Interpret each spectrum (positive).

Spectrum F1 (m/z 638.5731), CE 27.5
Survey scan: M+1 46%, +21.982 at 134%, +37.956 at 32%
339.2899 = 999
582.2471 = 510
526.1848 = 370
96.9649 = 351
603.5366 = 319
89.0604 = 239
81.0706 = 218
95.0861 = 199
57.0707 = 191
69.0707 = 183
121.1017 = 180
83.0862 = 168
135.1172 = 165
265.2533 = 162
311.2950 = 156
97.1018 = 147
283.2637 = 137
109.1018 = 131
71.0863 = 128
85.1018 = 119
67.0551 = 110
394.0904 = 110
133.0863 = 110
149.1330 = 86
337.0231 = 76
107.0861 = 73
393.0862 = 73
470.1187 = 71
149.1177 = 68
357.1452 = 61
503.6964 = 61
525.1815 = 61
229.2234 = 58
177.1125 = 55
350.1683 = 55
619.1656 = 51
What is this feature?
Fragments are those of a diacylglycerol. Mass fits DG 18:1_18:1, C39H72O5, as [M+NH4]+. Chain lengths come from the fragments; sn-positions and double-bond positions are open. Observed at 718 s.
Peaks: 603.5366 C39H71O4+ (loss of H2O + NH3); 339.2899 C21H39O3+; 311.2950 C20H39O2+; 283.2637 C18H35O2+; 265.2533 C18H33O+; 109.1018 C8H13+; 107.0861 C8H11+; 97.1018 C7H13+; 95.0861 C7H11+; 85.1018 C6H13+; 83.0862 C6H11+; 81.0706 C6H9+; 71.0863 C5H11+; 69.0707 C5H9+; 67.0551 C5H7+; 57.0707 C4H9+

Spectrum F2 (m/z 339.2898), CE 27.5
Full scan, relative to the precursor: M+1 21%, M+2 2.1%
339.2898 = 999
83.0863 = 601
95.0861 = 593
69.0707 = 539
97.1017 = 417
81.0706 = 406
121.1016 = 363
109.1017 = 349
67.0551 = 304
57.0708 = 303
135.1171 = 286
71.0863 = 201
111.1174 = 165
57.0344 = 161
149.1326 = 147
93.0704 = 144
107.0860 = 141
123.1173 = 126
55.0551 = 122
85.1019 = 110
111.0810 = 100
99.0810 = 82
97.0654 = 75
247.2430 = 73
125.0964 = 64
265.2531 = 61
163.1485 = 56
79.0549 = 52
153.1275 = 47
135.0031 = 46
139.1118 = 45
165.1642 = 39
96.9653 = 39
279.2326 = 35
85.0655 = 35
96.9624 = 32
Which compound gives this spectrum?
Composition C21H39O3+; not identified further. Likely class: Glycerolipids. Possibly formed in the source. Confidence 1.00. Observed at 719 s.
Peaks: 339.2898 precursor; 279.2326 C18H31O2+ (loss of C3H8O); 265.2531 C18H33O+ (loss of C3H6O2); 247.2430 C18H31+ (loss of C3H8O3); 165.1642 C12H21+ (loss of C9H18O3); 163.1485 C12H19+ (loss of C9H20O3); 153.1275 C10H17O+ (loss of C11H22O2); 139.1118 C9H15O+; 125.0964 C8H13O+; 111.1174 C8H15+; 111.0810 C7H11O+; 109.1017 C8H13+; 107.0860 C8H11+; 99.0810 C6H11O+; 97.1017 C7H13+; 97.0654 C6H9O+; 95.0861 C7H11+; 93.0704 C7H9+; 85.1019 C6H13+; 85.0655 C5H9O+; 83.0863 C6H11+; 81.0706 C6H9+; 79.0549 C6H7+; 71.0863 C5H11+; 69.0707 C5H9+; 67.0551 C5H7+; 57.0708 C4H9+; 57.0344 C3H5O+; 55.0551 C4H7+

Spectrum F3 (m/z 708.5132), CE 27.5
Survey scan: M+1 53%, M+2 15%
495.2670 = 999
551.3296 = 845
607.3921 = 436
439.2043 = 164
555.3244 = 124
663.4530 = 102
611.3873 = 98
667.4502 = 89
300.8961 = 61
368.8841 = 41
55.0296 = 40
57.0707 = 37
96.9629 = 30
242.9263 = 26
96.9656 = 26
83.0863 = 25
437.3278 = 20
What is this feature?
No confident match or formula. Observed at 722 s.

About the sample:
Species: Homo sapiens
Mass spectrometer: Thermo Q Exactive Orbitrap
Clinical group: healthy
Extract: hexane phase (neutral lipids)
Material: adipose tissue
Run details: chromatography: Reversed phase; Thermo Accucore C18 (150 x 2.1mm,2.6um); sample source: Gluteal WAT; extraction phase: HEX
Title: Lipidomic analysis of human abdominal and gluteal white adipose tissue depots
